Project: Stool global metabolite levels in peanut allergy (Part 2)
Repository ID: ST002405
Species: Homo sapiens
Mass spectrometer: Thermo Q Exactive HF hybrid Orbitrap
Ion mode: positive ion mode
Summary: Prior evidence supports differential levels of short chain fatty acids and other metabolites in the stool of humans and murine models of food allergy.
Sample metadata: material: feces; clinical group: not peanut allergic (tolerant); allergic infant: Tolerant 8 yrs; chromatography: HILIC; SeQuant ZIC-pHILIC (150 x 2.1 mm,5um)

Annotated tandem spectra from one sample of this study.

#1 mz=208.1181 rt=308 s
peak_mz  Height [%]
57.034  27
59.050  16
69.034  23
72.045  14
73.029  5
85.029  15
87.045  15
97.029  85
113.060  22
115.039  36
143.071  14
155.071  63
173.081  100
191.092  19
The ion is C8H18NO5+. Confidence 0.99.
Annotated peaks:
  57.034: C3H5O+
  59.050: C3H7O+
  69.034: C4H5O+
  73.029: C3H5O2+
  85.029: C4H5O2+
  87.045: C4H7O2+
  97.029: C5H5O2+
  113.060: C6H9O2+
  115.039: C5H7O3+
  143.071: C7H11O3+
  155.071: C8H11O3+
  173.081: C8H13O4+
  191.092: C8H15O5+

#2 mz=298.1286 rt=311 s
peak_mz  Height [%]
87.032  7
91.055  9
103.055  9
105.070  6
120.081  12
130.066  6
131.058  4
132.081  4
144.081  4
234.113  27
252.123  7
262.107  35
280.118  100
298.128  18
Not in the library, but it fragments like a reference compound (O=CC(NC(Cc1ccccc1)C(=O)O)C(O)C(O)C(O)CO) offset by -30.0106 = -CH2O. 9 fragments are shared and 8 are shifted. Likely C14H19NO6, observed as [M+H]+. The link is tentative.
Annotated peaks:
  91.055: C7H7+
  103.055: C8H7+
  105.070: C8H9+
  120.081: C8H10N+
  130.066: C9H8N+
  132.081: C9H10N+
  144.081: C10H10N+
  234.113: C13H16NO3+
  252.123: C13H18NO4+
  262.107: C14H16NO4+
  280.118: C14H18NO5+
  298.128: C14H20NO6+ precursor

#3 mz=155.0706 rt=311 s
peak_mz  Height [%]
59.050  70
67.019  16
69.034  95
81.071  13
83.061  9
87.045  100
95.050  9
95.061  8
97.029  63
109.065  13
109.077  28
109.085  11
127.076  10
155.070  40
The ion is C8H11O3+. Confidence 0.98. May be an in-source fragment of 1.
Annotated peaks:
  59.050: C3H7O+
  67.019: C4H3O+
  69.034: C4H5O+
  81.071: C6H9+
  87.045: C4H7O2+
  95.050: C6H7O+
  97.029: C5H5O2+
  109.065: C7H9O+
  127.076: C7H11O2+
  155.070: C8H11O3+ precursor

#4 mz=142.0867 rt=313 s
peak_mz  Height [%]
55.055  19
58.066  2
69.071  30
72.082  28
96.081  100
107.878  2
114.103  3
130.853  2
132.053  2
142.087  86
The ion is C7H12NO2+. Confidence 1.00.
Annotated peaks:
  55.055: C4H7+
  69.071: C5H9+
  72.082: C4H10N+
  96.081: C6H10N+
  142.087: C7H12NO2+ precursor

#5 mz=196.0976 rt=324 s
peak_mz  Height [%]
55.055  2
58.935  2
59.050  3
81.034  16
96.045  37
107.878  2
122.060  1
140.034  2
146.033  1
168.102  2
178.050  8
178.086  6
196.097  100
The ion is C10H14NO3+. Confidence 0.99.
Annotated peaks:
  55.055: C4H7+
  59.050: C3H7O+
  81.034: C5H5O+
  96.045: C5H6NO+
  140.034: C6H6NO3+
  168.102: C9H14NO2+
  178.086: C10H12NO2+
  196.097: C10H14NO3+ precursor

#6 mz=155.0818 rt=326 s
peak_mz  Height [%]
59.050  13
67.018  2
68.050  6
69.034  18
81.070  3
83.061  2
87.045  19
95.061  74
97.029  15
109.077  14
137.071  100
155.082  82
Ion C7H11N2O2+, likely [M+H]+ of C7H10N2O2; structure open. Confidence 0.96.
Annotated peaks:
  59.050: C3H7O+
  68.050: C4H6N+
  69.034: C4H5O+
  87.045: C4H7O2+
  95.061: C5H7N2+
  97.029: C5H5O2+
  109.077: C6H9N2+
  137.071: C7H9N2O+
  155.082: C7H11N2O2+ precursor
Ranked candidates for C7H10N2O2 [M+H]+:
  0.22 3-(1-methylimidazol-4-yl)propanoic acid, Cn1cnc(CCC(=O)O)c1
  0.78 not listed

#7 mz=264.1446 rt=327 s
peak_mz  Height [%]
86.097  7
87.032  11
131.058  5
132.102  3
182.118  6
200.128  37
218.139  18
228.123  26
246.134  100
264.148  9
Ion C11H22NO6+, likely [M+H]+ of C11H21NO6; structure open. Confidence 0.95.
Annotated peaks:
  86.097: C5H12N+
  182.118: C10H16NO2+
  200.128: C10H18NO3+
  218.139: C10H20NO4+
  228.123: C11H18NO4+
  246.134: C11H20NO5+
Ranked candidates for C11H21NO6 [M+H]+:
  0.18 CC(C)CC(NCC(=O)C(O)C(O)CO)C(=O)O
  0.06 CC(C)CC(NCC1(O)OCC(O)C1O)C(=O)O (in silico)
  0.76 not listed

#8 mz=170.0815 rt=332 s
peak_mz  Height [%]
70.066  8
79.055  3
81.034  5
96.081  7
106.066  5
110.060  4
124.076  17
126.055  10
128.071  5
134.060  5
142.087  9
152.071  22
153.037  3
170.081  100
The ion is C8H12NO3+. Confidence 0.99.
Annotated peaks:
  70.066: C4H8N+
  79.055: C6H7+
  81.034: C5H5O+
  96.081: C6H10N+
  106.066: C7H8N+
  110.060: C6H8NO+
  124.076: C7H10NO+
  126.055: C6H8NO2+
  128.071: C6H10NO2+
  134.060: C8H8NO+
  142.087: C7H12NO2+
  152.071: C8H10NO2+
  170.081: C8H12NO3+ precursor
